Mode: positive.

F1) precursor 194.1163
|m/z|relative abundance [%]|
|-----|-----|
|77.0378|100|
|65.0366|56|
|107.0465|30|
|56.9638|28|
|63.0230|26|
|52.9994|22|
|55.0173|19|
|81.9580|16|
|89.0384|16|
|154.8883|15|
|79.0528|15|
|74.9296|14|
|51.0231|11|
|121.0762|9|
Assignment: Ion formula C11H16NO2+; adduct and structure open. Retention time: 15 s.
Assigned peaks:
- m/z 89.0384 C7H5+ (loss of C4H11NO2)
- m/z 79.0528 C6H7+ (loss of C5H9NO2)
- m/z 77.0378 C6H5+ (loss of C5H11NO2)
- m/z 63.0230 C5H3+ (loss of C6H13NO2)
- m/z 55.0173 C3H3O+ (loss of C8H13NO)
- m/z 51.0231 C4H3+ (loss of C7H13NO2)

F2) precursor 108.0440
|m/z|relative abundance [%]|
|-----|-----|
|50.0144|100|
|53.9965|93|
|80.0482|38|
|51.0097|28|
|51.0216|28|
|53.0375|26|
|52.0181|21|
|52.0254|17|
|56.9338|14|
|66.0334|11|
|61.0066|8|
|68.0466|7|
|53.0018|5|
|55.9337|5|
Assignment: Ion formula C6H6NO+; adduct and structure open. Retention time: 21 s.
Assigned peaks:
- m/z 80.0482 C5H6N+ (loss of CO)
- m/z 66.0334 C4H4N+ (loss of C2H2O)
- m/z 53.9965 C2NO+ (loss of C4H6)
- m/z 53.0375 C4H5+ (loss of C2HNO)
- m/z 53.0018 C3HO+ (loss of C3H5N)
- m/z 51.0216 C4H3+ (loss of C2H3NO)

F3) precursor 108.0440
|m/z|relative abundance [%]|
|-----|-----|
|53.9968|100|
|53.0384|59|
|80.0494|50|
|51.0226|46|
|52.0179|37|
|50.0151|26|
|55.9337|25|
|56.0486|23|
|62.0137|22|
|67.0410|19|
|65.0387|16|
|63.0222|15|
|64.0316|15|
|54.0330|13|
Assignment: Ion formula C6H6NO+; adduct and structure open. Retention time: 22 s.
Assigned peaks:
- m/z 80.0494 C5H6N+ (loss of CO)
- m/z 65.0387 C5H5+ (loss of HNCO)
- m/z 63.0222 C5H3+ (loss of CH3NO)
- m/z 54.0330 C3H4N+ (loss of C3H2O)
- m/z 53.9968 C2NO+ (loss of C4H6)
- m/z 53.0384 C4H5+ (loss of C2HNO)
- m/z 52.0179 C3H2N+ (loss of C3H4O)
- m/z 51.0226 C4H3+ (loss of C2H3NO)

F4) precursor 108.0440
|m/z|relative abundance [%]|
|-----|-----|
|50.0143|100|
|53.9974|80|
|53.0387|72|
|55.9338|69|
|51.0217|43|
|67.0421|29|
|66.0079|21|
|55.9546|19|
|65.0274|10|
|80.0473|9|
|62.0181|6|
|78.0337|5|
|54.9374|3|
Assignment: Ion formula C6H6NO+; adduct and structure open. Retention time: 25 s.
Assigned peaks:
- m/z 78.0337 C5H4N+ (loss of CH2O)
- m/z 53.9974 C2NO+ (loss of C4H6)
- m/z 53.0387 C4H5+ (loss of C2HNO)
- m/z 51.0217 C4H3+ (loss of C2H3NO)

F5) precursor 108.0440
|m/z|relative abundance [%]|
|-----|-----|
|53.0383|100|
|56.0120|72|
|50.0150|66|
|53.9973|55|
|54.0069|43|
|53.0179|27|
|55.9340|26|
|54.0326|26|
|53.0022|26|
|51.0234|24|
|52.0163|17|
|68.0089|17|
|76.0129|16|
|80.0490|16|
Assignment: Ion C6H6NO+, likely [M+H]+ of C6H5NO; structure open. Retention time: 28 s.
Candidates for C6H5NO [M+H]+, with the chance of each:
- Nitrosobenzene, O=Nc1ccccc1: 38%
- Pyridine-3-carbaldehyde, O=Cc1cccnc1: 13%
- Pyridine-2-carbaldehyde, O=Cc1ccccn1: 8%
- other: 41%
Assigned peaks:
- m/z 80.0490 C5H6N+ (loss of CO)
- m/z 56.0120 C2H2NO+ (loss of C4H4)
- m/z 54.0326 C3H4N+ (loss of C3H2O)
- m/z 53.9973 C2NO+ (loss of C4H6)
- m/z 53.0383 C4H5+ (loss of C2HNO)
- m/z 53.0022 C3HO+ (loss of C3H5N)
- m/z 51.0234 C4H3+ (loss of C2H3NO)

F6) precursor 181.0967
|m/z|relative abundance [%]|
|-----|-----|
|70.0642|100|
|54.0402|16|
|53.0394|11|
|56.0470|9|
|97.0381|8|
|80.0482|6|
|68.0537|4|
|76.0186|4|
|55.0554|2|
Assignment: Ion formula C9H13N2O2+; adduct and structure open. Retention time: 32 s.
Assigned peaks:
- m/z 97.0381 C4H5N2O+ (loss of C5H8O)
- m/z 80.0482 C5H6N+ (loss of C4H7NO2)
- m/z 70.0642 C4H8N+ (loss of C5H5NO2)
- m/z 53.0394 C4H5+ (loss of C5H8N2O2)

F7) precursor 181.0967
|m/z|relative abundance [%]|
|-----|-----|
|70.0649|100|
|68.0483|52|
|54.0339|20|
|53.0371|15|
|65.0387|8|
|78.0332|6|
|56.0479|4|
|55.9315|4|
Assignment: Ion formula C9H13N2O2+; adduct and structure open. Retention time: 33 s.
Assigned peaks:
- m/z 78.0332 C5H4N+ (loss of C4H9NO2)
- m/z 70.0649 C4H8N+ (loss of C5H5NO2)
- m/z 68.0483 C4H6N+ (loss of C5H7NO2)
- m/z 65.0387 C5H5+ (loss of C4H8N2O2)
- m/z 56.0479 C3H6N+ (loss of C6H7NO2)
- m/z 54.0339 C3H4N+ (loss of C6H9NO2)
- m/z 53.0371 C4H5+ (loss of C5H8N2O2)

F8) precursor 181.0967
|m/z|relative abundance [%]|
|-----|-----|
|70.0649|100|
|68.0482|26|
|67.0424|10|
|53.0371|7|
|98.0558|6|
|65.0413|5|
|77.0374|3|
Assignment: Ion formula C9H13N2O2+; adduct and structure open. Retention time: 33 s.
Assigned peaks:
- m/z 70.0649 C4H8N+ (loss of C5H5NO2)
- m/z 68.0482 C4H6N+ (loss of C5H7NO2)
- m/z 53.0371 C4H5+ (loss of C5H8N2O2)

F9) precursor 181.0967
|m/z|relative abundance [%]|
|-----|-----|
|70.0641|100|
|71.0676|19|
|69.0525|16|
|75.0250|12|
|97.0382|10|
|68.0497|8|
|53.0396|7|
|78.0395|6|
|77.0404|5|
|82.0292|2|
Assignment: Ion formula C9H13N2O2+; adduct and structure open. Retention time: 34 s.
Assigned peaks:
- m/z 97.0382 C4H5N2O+ (loss of C5H8O)
- m/z 70.0641 C4H8N+ (loss of C5H5NO2)
- m/z 68.0497 C4H6N+ (loss of C5H7NO2)
- m/z 53.0396 C4H5+ (loss of C5H8N2O2)

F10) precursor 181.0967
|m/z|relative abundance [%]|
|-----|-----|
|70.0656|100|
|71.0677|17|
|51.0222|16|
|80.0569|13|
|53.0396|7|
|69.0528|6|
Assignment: Ion formula C9H13N2O2+; adduct and structure open. Retention time: 34 s.
Assigned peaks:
- m/z 70.0656 C4H8N+ (loss of C5H5NO2)
- m/z 53.0396 C4H5+ (loss of C5H8N2O2)
- m/z 51.0222 C4H3+ (loss of C5H10N2O2)

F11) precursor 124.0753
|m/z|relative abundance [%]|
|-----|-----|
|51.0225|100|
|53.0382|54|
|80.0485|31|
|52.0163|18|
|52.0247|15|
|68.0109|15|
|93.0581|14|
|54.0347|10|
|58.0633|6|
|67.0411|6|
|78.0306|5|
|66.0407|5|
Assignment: Ion C7H10NO+, likely [M+H]+ of C7H9NO; structure open. Retention time: 36 s.
Assigned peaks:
- m/z 80.0485 C5H6N+ (loss of C2H4O)
- m/z 58.0633 C3H8N+ (loss of C4H2O)
- m/z 54.0347 C3H4N+ (loss of C4H6O)
- m/z 53.0382 C4H5+ (loss of C3H5NO)
- m/z 51.0225 C4H3+ (loss of C3H7NO)

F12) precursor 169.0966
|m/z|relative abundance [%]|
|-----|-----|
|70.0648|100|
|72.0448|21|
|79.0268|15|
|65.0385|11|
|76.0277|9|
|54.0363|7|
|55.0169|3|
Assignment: Ion C8H13N2O2+, likely [M+H]+ of C8H12N2O2; structure open. Retention time: 37 s.
Assigned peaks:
- m/z 72.0448 C3H6NO+ (loss of C5H7NO)
- m/z 70.0648 C4H8N+ (loss of C4H5NO2)
- m/z 65.0385 C5H5+ (loss of C3H8N2O2)

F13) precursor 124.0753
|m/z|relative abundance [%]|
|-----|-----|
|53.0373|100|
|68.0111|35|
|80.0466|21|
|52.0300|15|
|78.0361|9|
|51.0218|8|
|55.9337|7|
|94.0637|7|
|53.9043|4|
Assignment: Ion formula C7H10NO+; adduct and structure open. Class: Pyridines and derivatives. Retention time: 37 s.
Assigned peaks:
- m/z 94.0637 C6H8N+ (loss of CH2O)
- m/z 53.0373 C4H5+ (loss of C3H5NO)
- m/z 51.0218 C4H3+ (loss of C3H7NO)

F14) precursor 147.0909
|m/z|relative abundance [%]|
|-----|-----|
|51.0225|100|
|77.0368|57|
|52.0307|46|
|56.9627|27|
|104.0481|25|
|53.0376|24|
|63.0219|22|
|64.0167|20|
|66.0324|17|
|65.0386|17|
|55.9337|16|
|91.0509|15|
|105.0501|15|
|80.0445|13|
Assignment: Ion C9H11N2+, likely [M+H]+ of C9H10N2; structure open. Retention time: 39 s.
Candidates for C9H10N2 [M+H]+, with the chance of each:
- Dimethylbenzimidazole, Cc1cc2nc[nH]c2cc1C: 34%
- Myosmine, c1cncc(C2=NCCC2)c1: 5%
- other: 61%
Assigned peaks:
- m/z 104.0481 C7H6N+ (loss of C2H5N)
- m/z 77.0368 C6H5+ (loss of C3H6N2)
- m/z 66.0324 C4H4N+ (loss of C5H7N)
- m/z 65.0386 C5H5+ (loss of C4H6N2)
- m/z 64.0167 C4H2N+ (loss of C5H9N)
- m/z 63.0219 C5H3+ (loss of C4H8N2)
- m/z 53.0376 C4H5+ (loss of C5H6N2)
- m/z 51.0225 C4H3+ (loss of C5H8N2)

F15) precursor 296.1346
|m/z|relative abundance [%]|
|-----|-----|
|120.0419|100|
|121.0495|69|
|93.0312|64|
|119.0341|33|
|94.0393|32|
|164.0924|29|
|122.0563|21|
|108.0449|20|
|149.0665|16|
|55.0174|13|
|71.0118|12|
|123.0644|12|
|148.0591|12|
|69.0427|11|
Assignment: Level 3: C12H17N5O4 | [M+H]+ | N6,N6-Dimethyladenosine or isomer | CN(C)c1ncnc2c1ncn2C1OC(CO)C(O)C1O. Retention time: 40 s.
Assigned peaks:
- m/z 164.0924 C7H10N5+ (loss of C5H8O4)
- m/z 148.0591 C5H10NO4+ (loss of C7H8N4)
- m/z 123.0644 C4H11O4+ (loss of C8H7N5)
- m/z 108.0449 C6H6NO+ (loss of C6H12N4O3)
- m/z 94.0393 C4H4N3+
- m/z 71.0118 C3H3O2+
- m/z 55.0174 C3H3O+

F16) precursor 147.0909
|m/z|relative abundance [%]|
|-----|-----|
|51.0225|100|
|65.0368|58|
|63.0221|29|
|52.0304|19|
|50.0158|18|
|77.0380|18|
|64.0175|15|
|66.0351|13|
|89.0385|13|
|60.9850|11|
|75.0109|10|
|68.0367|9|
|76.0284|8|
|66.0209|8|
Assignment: Ion C9H11N2+, likely [M+H]+ of C9H10N2; structure open. Retention time: 40 s.
Candidates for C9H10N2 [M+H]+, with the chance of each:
- Dimethylbenzimidazole, Cc1cc2nc[nH]c2cc1C: 12%
- other: 88%
Assigned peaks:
- m/z 89.0385 C7H5+ (loss of C2H6N2)
- m/z 77.0380 C6H5+ (loss of C3H6N2)
- m/z 66.0351 C4H4N+ (loss of C5H7N)
- m/z 65.0368 C5H5+ (loss of C4H6N2)
- m/z 64.0175 C4H2N+ (loss of C5H9N)
- m/z 63.0221 C5H3+ (loss of C4H8N2)
- m/z 51.0225 C4H3+ (loss of C5H8N2)

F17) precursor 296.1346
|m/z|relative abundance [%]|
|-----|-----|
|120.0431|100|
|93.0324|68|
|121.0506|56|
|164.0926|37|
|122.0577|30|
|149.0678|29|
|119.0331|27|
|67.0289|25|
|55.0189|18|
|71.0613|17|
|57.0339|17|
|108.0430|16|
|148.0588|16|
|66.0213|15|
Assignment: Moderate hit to N6,N6-Dimethyladenosine, CN(C)c1ncnc2c1ncn2C1OC(CO)C(O)C1O; C12H17N5O4 as [M+H]+. The formula is firmer than the structure. Retention time: 41 s.
Assigned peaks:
- m/z 164.0926 C7H10N5+ (loss of C5H8O4)
- m/z 120.0431 C7H6NO+ (loss of C5H12N4O3)
- m/z 119.0331 C4H7O4+ (loss of C8H11N5)
- m/z 108.0430 C6H6NO+ (loss of C6H12N4O3)
- m/z 93.0324 C6H5O+
- m/z 71.0613 C3H7N2+
- m/z 67.0289 C3H3N2+
- m/z 57.0339 C3H5O+
- m/z 55.0189 C3H3O+

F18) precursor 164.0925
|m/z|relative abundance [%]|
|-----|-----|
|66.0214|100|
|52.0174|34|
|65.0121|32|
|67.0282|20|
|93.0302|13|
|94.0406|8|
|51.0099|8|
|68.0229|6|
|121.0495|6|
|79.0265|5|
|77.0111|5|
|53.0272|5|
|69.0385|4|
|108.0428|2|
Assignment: Ion formula C7H10N5+; adduct and structure open. Retention time: 41 s.
Assigned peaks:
- m/z 121.0495 C5H5N4+ (loss of C2H5N)
- m/z 94.0406 C4H4N3+ (loss of C3H6N2)
- m/z 67.0282 C3H3N2+ (loss of C4H7N3)
- m/z 65.0121 C3HN2+ (loss of C4H9N3)
- m/z 52.0174 C3H2N+ (loss of C4H8N4)

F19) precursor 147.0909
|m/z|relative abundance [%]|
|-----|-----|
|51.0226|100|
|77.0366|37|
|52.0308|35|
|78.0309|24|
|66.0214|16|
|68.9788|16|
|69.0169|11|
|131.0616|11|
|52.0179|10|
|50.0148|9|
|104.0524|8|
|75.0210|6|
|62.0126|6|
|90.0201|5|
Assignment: Ion C9H11N2+, likely [M+H]+ of C9H10N2; structure open. Retention time: 41 s.
Candidates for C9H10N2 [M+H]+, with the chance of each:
- Dimethylbenzimidazole, Cc1cc2nc[nH]c2cc1C: 27%
- 4,5-dimethyl-1H-benzimidazole, Cc1ccc2[nH]cnc2c1C: 5%
- 2,6-dimethyl-1H-benzimidazole, Cc1ccc2nc(C)[nH]c2c1: 4%
- other: 64%
Assigned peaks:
- m/z 52.0179 C3H2N+ (loss of C6H9N)
- m/z 51.0226 C4H3+ (loss of C5H8N2)

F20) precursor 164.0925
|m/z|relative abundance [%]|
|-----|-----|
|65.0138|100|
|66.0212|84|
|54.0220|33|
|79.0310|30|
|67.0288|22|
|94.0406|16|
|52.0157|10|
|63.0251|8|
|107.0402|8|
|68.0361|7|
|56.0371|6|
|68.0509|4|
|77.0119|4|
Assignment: Ion formula C7H10N5+; adduct and structure open. Retention time: 41 s.
Assigned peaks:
- m/z 94.0406 C4H4N3+ (loss of C3H6N2)
- m/z 67.0288 C3H3N2+ (loss of C4H7N3)
- m/z 65.0138 C3HN2+ (loss of C4H9N3)

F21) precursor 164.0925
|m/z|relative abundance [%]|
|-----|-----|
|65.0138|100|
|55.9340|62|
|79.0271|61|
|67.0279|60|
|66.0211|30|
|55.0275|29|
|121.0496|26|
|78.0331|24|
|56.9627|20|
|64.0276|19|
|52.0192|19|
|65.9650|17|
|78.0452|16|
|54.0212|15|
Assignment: Ion C7H10N5+, likely [M+H]+ of C7H9N5; structure open. Retention time: 44 s.
Candidates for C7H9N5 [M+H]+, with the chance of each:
- 6-dimethylaminopurine, CN(C)c1ncnc2nc[nH]c12: 25%
- other: 75%
Assigned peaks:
- m/z 121.0496 C5H5N4+ (loss of C2H5N)
- m/z 78.0331 C5H4N+ (loss of C2H6N4)
- m/z 67.0279 C3H3N2+ (loss of C4H7N3)
- m/z 65.0138 C3HN2+ (loss of C4H9N3)
- m/z 55.0275 C2H3N2+ (loss of C5H7N3)
- m/z 52.0192 C3H2N+ (loss of C4H8N4)

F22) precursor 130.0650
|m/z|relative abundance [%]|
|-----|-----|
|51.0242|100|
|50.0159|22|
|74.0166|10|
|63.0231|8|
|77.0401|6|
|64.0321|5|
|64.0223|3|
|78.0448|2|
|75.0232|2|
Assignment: [M+H]+ of Quinoline (C9H7N); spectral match. c1cnc2ccccc2c1. (Organoheterocyclic compounds > Quinolines and derivatives). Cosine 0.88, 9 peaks. Retention time: 70 s.
Assigned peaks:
- m/z 63.0231 C5H3+ (loss of C4H5N)
- m/z 51.0242 C4H3+ (loss of C5H5N)

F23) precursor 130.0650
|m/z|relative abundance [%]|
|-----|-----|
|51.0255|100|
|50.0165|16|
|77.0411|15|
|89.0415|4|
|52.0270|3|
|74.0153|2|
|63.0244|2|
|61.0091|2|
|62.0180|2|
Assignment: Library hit: Quinoline; C9H7N; [M+H]+; c1ccc2ncccc2c1. Class: Organoheterocyclic compounds / Quinolines and derivatives. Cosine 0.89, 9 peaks. Retention time: 78 s.
Assigned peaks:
- m/z 63.0244 C5H3+ (loss of C4H5N)

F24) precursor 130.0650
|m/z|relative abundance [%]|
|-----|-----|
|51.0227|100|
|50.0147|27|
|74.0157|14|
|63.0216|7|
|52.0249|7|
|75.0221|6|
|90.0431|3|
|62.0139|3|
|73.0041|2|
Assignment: Quinoline, C9H7N, [M+H]+, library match (level 2). SMILES c1ccc2ncccc2c1. Belongs to Organoheterocyclic compounds / Quinolines and derivatives. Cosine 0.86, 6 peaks. Retention time: 78 s.
Assigned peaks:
- m/z 63.0216 C5H3+ (loss of C4H5N)
- m/z 51.0227 C4H3+ (loss of C5H5N)

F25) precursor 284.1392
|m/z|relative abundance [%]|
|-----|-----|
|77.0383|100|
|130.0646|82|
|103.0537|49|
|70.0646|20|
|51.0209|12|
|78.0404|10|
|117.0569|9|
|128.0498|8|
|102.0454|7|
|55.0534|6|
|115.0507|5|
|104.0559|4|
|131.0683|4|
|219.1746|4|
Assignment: [M+H]+ of C16H17N3O2. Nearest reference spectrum cyclo(L-Trp-L-Pro), O=C1NC(Cc2c[nH]c3ccccc23)C(=O)N2CCCC12; the fit is partial, so an isomer is as likely. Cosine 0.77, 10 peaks. Retention time: 78 s.
Assigned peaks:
- m/z 130.0646 C9H8N+ (loss of C7H10N2O2)
- m/z 128.0498 C9H6N+ (loss of C7H12N2O2)
- m/z 115.0507 C4H7N2O2+ (loss of C12H11N)
- m/z 103.0537 C8H7+ (loss of C8H11N3O2)
- m/z 77.0383 C6H5+
- m/z 70.0646 C4H8N+

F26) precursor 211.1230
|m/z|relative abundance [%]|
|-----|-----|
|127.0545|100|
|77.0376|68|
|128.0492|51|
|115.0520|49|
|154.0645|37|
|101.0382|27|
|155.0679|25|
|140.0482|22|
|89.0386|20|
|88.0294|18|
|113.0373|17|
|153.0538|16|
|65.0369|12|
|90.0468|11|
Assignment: Ion C14H15N2+, likely [M+H]+ of C14H14N2; structure open. Retention time: 78 s.
Candidates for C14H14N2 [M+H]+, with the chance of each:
- 1-propyl-9H-pyrido[3,4-b]indole, CCCc1nccc2c1[nH]c1ccccc12: 41%
- other: 59%
Assigned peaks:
- m/z 154.0645 C11H8N+ (loss of C3H7N)
- m/z 140.0482 C10H6N+ (loss of C4H9N)
- m/z 128.0492 C9H6N+ (loss of C5H9N)
- m/z 127.0545 C10H7+ (loss of C4H8N2)
- m/z 113.0373 C9H5+ (loss of C5H10N2)
- m/z 101.0382 C8H5+ (loss of C6H10N2)
- m/z 89.0386 C7H5+ (loss of C7H10N2)
- m/z 77.0376 C6H5+ (loss of C8H10N2)
- m/z 65.0369 C5H5+ (loss of C9H10N2)

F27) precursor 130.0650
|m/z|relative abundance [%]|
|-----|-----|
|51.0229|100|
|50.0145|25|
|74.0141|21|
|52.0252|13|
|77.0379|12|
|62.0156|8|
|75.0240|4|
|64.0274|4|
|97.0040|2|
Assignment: [M+H]+, C9H7N, c1ccc2ncccc2c1, Quinoline [level 2]. Class: Organoheterocyclic compounds / Quinolines and derivatives. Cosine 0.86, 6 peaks. Co-elutes with F25, which gives this ion as a fragment: possibly formed in the source. Retention time: 79 s.
Assigned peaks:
- m/z 77.0379 C6H5+ phenyl
- m/z 51.0229 C4H3+ (loss of C5H5N)

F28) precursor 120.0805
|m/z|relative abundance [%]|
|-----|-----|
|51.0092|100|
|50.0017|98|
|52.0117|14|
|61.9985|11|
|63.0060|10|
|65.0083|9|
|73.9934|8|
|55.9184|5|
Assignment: Ion formula C8H10N+; adduct and structure open. Retention time: 81 s.
Assigned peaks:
- m/z 50.0017 C3N+ (loss of C5H10)

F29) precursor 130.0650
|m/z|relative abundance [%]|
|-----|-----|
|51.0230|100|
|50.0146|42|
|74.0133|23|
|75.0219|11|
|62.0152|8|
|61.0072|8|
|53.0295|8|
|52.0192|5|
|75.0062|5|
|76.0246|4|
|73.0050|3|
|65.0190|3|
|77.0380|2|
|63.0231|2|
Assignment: C9H7N, seen as [M+H]+. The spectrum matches Quinoline, c1cnc2ccccc2c1 (MSI level 2). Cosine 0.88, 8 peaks. Retention time: 83 s.
Assigned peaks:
- m/z 77.0380 C6H5+ phenyl
- m/z 63.0231 C5H3+ (loss of C4H5N)
- m/z 51.0230 C4H3+ (loss of C5H5N)

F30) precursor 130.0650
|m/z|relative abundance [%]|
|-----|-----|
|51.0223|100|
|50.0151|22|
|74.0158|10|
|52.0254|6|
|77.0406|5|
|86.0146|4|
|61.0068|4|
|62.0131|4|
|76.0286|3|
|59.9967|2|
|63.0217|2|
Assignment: [M+H]+ of Quinoline (C9H7N); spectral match. c1ccc2ncccc2c1. Belongs to Organoheterocyclic compounds / Quinolines and derivatives. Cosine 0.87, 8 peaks. Retention time: 84 s.
Assigned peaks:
- m/z 63.0217 C5H3+ (loss of C4H5N)
- m/z 51.0223 C4H3+ (loss of C5H5N)

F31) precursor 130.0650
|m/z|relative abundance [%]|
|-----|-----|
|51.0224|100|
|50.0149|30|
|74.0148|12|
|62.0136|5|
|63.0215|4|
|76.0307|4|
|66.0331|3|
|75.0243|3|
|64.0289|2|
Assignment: Neutral formula C9H7N ([M+H]+); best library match Quinoline, SMILES c1ccc2ncccc2c1. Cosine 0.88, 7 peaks. Retention time: 84 s.
Assigned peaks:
- m/z 63.0215 C5H3+ (loss of C4H5N)
- m/z 51.0224 C4H3+ (loss of C5H5N)

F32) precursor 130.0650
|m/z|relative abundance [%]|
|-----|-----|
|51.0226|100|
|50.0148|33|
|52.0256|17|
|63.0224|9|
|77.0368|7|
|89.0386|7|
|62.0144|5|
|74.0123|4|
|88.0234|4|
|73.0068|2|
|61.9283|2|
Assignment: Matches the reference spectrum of Quinoline. Formula C9H7N, ion [M+H]+, structure c1ccc2ncccc2c1. Class: Organoheterocyclic compounds / Quinolines and derivatives. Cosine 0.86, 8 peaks. Retention time: 85 s.
Assigned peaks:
- m/z 77.0368 C6H5+ phenyl
- m/z 63.0224 C5H3+ (loss of C4H5N)
- m/z 51.0226 C4H3+ (loss of C5H5N)

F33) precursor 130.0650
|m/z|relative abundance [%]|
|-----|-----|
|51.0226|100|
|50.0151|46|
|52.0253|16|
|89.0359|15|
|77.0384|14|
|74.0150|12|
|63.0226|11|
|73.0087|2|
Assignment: C9H7N, [M+H]+: Quinoline or an isomer (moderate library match). c1ccc2ncccc2c1. Compound class: Quinolines and derivatives. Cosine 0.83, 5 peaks. Retention time: 86 s.
Assigned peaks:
- m/z 77.0384 C6H5+ (loss of C3H3N)
- m/z 63.0226 C5H3+ (loss of C4H5N)
- m/z 51.0226 C4H3+ (loss of C5H5N)

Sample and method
Source: Antarctic bacteria
Instrument: Agilent QTOF
Study design: Antarctic bacterial strains were grown in several culture media and exposed to elicitors (sodium nitroprusside, lipopolysaccharide, coculture) to activate silent secondary metabolite production. Ethyl acetate extracts were profiled by LC-QTOF-MS/MS and molecular networking, with uninoculated media as controls.
Medium: YES
Dataset: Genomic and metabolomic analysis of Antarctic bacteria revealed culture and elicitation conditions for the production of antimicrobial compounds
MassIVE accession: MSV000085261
